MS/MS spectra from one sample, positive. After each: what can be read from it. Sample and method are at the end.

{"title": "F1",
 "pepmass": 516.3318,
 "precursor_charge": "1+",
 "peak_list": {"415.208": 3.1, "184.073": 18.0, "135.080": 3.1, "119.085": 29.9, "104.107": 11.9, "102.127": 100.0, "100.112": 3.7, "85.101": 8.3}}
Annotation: Precursor ion composition C30H46NO6+; no structure assigned. Eluted at 803 s.
Peak formulas, by exact mass: 85.101 C6H13+; 102.127 C6H16N+; 104.107 C5H14NO+; 119.085 C9H11+; 184.073 C9H12O4+•

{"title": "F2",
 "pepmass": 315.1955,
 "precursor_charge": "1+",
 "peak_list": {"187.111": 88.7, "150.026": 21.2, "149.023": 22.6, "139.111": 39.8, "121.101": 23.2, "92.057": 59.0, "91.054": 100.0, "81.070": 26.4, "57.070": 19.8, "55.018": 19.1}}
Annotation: Composition C20H27O3+; not identified further. (p = 0.96). Eluted at 824 s.
Peak formulas, by exact mass: 55.018 C3H3O+; 57.070 C4H9+; 81.070 C6H9+; 91.054 C7H7+; 121.101 C9H13+; 139.111 C9H15O+; 149.023 C8H5O3+; 187.111 C13H15O+

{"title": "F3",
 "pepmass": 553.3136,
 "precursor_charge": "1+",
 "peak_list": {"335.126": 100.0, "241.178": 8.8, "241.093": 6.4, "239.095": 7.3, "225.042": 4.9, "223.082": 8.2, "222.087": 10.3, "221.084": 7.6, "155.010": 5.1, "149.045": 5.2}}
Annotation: No confident match or formula. Eluted at 839 s.

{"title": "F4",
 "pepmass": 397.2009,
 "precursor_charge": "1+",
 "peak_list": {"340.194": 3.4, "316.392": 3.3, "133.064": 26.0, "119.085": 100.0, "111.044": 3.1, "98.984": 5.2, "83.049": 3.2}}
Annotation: Composition C24H29O5+; not identified further. (p = 0.96). Eluted at 779 s.
Peak formulas, by exact mass: 119.085 C9H11+; 133.064 C9H9O+

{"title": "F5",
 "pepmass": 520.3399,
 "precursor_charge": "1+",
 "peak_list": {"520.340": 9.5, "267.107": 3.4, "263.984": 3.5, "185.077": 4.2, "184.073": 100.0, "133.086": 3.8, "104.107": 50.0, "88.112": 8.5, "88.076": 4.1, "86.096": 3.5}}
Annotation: LPC 18:2, C26H50NO7P, [M+H]+; lysophosphatidylcholine by its class-specific fragments. Double-bond position and branching are not determined. Eluted at 832 s.
Peak formulas, by exact mass: 88.076 C4H10NO+; 88.112 C5H14N+; 104.107 C5H14NO+; 184.073 C5H15NO4P+; 520.340 precursor

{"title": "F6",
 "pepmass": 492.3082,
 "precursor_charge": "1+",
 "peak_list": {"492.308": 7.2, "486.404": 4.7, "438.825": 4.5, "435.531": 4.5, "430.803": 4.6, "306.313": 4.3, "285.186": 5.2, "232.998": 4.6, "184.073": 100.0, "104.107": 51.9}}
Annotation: Fragments are those of a lysophosphatidylcholine. Mass fits LPC 16:2, C24H46NO7P, as [M+H]+. Eluted at 836 s.
Peak formulas, by exact mass: 104.107 C5H14NO+; 184.073 C5H15NO4P+; 492.308 precursor

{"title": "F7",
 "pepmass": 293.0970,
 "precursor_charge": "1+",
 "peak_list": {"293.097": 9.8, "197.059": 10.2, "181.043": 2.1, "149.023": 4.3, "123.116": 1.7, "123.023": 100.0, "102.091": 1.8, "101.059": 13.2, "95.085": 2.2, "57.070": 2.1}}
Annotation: C19H14FO2+; most likely C19H13FO2 as [M+H]+. No structure assigned. Likely class: Benzene and substituted derivatives. (p = 0.98). Eluted at 798 s.
Structure candidates for C19H13FO2 [M+H]+, most likely first: (2-fluorophenyl)-(4-phenoxyphenyl)methanone, O=C(c1ccc(Oc2ccccc2)cc1)c1ccccc1F: 0.13; (4-fluorophenyl)-(4-phenoxyphenyl)methanone, O=C(c1ccc(F)cc1)c1ccc(Oc2ccccc2)cc1: 0.05; other: 0.82
Peak formulas, by exact mass: 197.059 C13H9O2+ loss of C6H5F; 293.097 precursor

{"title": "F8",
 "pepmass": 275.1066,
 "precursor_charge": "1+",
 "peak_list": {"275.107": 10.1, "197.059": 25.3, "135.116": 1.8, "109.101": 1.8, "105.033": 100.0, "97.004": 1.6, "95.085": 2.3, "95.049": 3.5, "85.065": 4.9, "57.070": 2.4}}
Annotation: Composition C19H15O2+; not identified further. Likely class: Benzene and substituted derivatives. (p = 0.99). Eluted at 821 s.
Peak formulas, by exact mass: 105.033 C7H5O+; 197.059 C13H9O2+ loss of C6H6; 275.107 precursor

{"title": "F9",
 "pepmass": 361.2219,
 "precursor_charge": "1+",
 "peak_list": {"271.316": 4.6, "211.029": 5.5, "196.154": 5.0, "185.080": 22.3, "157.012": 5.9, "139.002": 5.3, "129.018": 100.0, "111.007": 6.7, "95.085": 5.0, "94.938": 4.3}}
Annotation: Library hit: Tributyl citrate; C18H32O7; [M+H]+; CCCCOC(=O)CC(O)(CC(=O)OCCCC)C(=O)OCCCC. Isomers are not excluded. Belongs to Organic acids and derivatives > Carboxylic acids and derivatives. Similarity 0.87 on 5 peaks. Eluted at 848 s.
Peak formulas, by exact mass: 111.007 C5H3O3+; 129.018 C5H5O4+; 157.012 C6H5O5+; 185.080 C9H13O4+

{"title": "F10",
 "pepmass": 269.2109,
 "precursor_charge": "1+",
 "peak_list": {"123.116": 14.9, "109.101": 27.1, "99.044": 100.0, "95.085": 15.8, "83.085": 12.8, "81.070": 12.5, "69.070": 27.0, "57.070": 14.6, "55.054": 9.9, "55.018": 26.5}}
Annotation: Composition C16H29O3+; not identified further. (p = 0.99). Eluted at 802 s.
Peak formulas, by exact mass: 55.018 C3H3O+; 55.054 C4H7+; 57.070 C4H9+; 69.070 C5H9+; 81.070 C6H9+; 83.085 C6H11+; 95.085 C7H11+; 99.044 C5H7O2+; 109.101 C8H13+; 123.116 C9H15+

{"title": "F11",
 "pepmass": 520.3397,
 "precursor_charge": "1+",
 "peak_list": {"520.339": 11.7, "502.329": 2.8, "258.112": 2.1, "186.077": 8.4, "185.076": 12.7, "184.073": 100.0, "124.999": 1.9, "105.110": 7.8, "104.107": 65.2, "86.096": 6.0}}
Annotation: LPC 18:2, C26H50NO7P, [M+H]+; lysophosphatidylcholine by its class-specific fragments. The chain is known only by its carbons and double bonds. Eluted at 856 s.
Peak formulas, by exact mass: 86.096 C5H12N+; 104.107 C5H14NO+; 184.073 C5H15NO4P+; 520.339 precursor

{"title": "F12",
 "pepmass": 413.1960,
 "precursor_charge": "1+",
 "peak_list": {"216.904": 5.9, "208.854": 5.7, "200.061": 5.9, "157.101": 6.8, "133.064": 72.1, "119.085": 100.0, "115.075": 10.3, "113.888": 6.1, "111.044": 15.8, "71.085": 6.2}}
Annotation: Composition C24H29O6+; not identified further. (p = 0.99). Eluted at 791 s.
Peak formulas, by exact mass: 71.085 C5H11+; 111.044 C6H7O2+; 115.075 C6H11O2+; 119.085 C9H11+; 133.064 C9H9O+; 157.101 C12H13+

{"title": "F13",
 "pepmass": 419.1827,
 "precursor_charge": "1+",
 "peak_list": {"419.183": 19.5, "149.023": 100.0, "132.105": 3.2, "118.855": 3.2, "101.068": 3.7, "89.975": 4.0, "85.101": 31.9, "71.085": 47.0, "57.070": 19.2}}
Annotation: Composition C24H28NaO5+; not identified further. This ion alone may not settle the call. (p = 0.94). Eluted at 838 s.
Peak formulas, by exact mass: 57.070 C4H9+; 71.085 C5H11+; 85.101 C6H13+; 149.023 C8H5O3+; 419.183 precursor

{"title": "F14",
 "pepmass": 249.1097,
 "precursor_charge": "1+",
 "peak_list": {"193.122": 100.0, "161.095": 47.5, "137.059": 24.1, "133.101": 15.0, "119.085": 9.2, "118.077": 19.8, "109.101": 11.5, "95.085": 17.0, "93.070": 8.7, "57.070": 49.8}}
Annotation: C12H18NaO4+; most likely C12H18O4 as [M+Na]+. No structure assigned. This ion alone may not settle the call. (p = 0.92). Eluted at 829 s.
Peak formulas, by exact mass: 57.070 C4H9+; 93.070 C7H9+; 95.085 C7H11+; 109.101 C8H13+; 118.077 C9H10+•; 119.085 C9H11+; 133.101 C10H13+; 137.059 C8H9O2+; 161.095 C11H13O+ loss of CH5NaO3

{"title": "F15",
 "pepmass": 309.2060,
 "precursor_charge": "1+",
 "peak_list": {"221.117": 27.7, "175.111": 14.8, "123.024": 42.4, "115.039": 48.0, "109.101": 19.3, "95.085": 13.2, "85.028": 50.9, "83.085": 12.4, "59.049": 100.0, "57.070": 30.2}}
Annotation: Composition C18H29O4+; not identified further. (p = 0.94). Eluted at 808 s.
Peak formulas, by exact mass: 57.070 C4H9+; 59.049 C3H7O+; 83.085 C6H11+; 85.028 C4H5O2+; 95.085 C7H11+; 109.101 C8H13+; 115.039 C5H7O3+; 175.111 C12H15O+; 221.117 C13H17O3+ loss of C5H12O

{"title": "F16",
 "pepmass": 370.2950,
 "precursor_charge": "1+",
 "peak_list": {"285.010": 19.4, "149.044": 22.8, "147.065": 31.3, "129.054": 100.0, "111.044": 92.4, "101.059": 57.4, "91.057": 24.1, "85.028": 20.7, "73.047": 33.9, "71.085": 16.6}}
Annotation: C21H40NO4+; most likely C21H36O4 as [M+NH4]+. No structure assigned. Likely class: Fatty Acyls. (p = 0.95). Eluted at 779 s.
Peak formulas, by exact mass: 71.085 C5H11+; 85.028 C4H5O2+; 101.059 C5H9O2+; 111.044 C6H7O2+; 129.054 C6H9O3+; 147.065 C6H11O4+

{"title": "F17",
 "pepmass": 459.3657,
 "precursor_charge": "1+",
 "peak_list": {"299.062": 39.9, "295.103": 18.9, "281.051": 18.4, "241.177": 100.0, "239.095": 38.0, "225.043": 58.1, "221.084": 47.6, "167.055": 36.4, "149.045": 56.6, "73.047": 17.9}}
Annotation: Unassigned. Eluted at 821 s.

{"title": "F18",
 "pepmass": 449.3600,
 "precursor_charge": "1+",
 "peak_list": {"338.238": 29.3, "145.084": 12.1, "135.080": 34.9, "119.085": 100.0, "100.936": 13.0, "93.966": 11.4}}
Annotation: C26H50NaO4+; most likely C26H50O4 as [M+Na]+. No structure assigned. Likely class: Fatty Acyls. This ion alone may not settle the call. (p = 0.92). Eluted at 800 s.
Peak formulas, by exact mass: 119.085 C9H11+; 135.080 C9H11O+

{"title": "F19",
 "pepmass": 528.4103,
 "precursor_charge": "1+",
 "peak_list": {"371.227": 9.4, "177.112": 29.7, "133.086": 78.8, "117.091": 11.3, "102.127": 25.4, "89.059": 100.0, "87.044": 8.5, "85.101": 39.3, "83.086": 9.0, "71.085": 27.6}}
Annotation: Composition C26H58NO9+; not identified further. Likely class: Organooxygen compounds. (p = 1.00). Eluted at 830 s.
Peak formulas, by exact mass: 71.085 C5H11+; 83.086 C6H11+; 85.101 C6H13+; 87.044 C4H7O2+; 89.059 C4H9O2+; 117.091 C6H13O2+; 133.086 C6H13O3+; 177.112 C8H17O4+; 371.227 C16H35O9+

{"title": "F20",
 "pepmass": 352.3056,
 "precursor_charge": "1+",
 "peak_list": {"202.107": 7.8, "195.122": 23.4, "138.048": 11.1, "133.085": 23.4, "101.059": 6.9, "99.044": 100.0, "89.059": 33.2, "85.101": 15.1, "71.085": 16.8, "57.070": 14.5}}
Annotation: C18H42NO5+; most likely C18H38O5 as [M+NH4]+. No structure assigned. Likely class: Organooxygen compounds. (p = 0.92). Eluted at 837 s.
Structure candidates for C18H38O5 [M+NH4]+, most likely first: 2-[2-[2-(2-decoxyethoxy)ethoxy]ethoxy]ethanol, CCCCCCCCCCOCCOCCOCCOCCO: 0.36; 2-[2-[2-(2-decan-2-yloxyethoxy)ethoxy]ethoxy]ethanol, CCCCCCCCC(C)OCCOCCOCCOCCO: 0.11; 2-[2-[2-[2-(3-methylnonoxy)ethoxy]ethoxy]ethoxy]ethanol, CCCCCCC(C)CCOCCOCCOCCOCCO: 0.07; other: 0.46
Peak formulas, by exact mass: 57.070 C4H9+; 71.085 C5H11+; 85.101 C6H13+; 99.044 C5H7O2+; 101.059 C5H9O2+; 195.122 C8H19O5+

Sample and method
Species: Homo sapiens
Mass spectrometer: Orbitrap Eclipse
Sample: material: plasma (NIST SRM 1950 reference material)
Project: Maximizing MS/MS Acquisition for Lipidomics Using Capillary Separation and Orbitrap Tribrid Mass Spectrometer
Keywords: lipidomics, nanoLC, tribrid instrument
Accession: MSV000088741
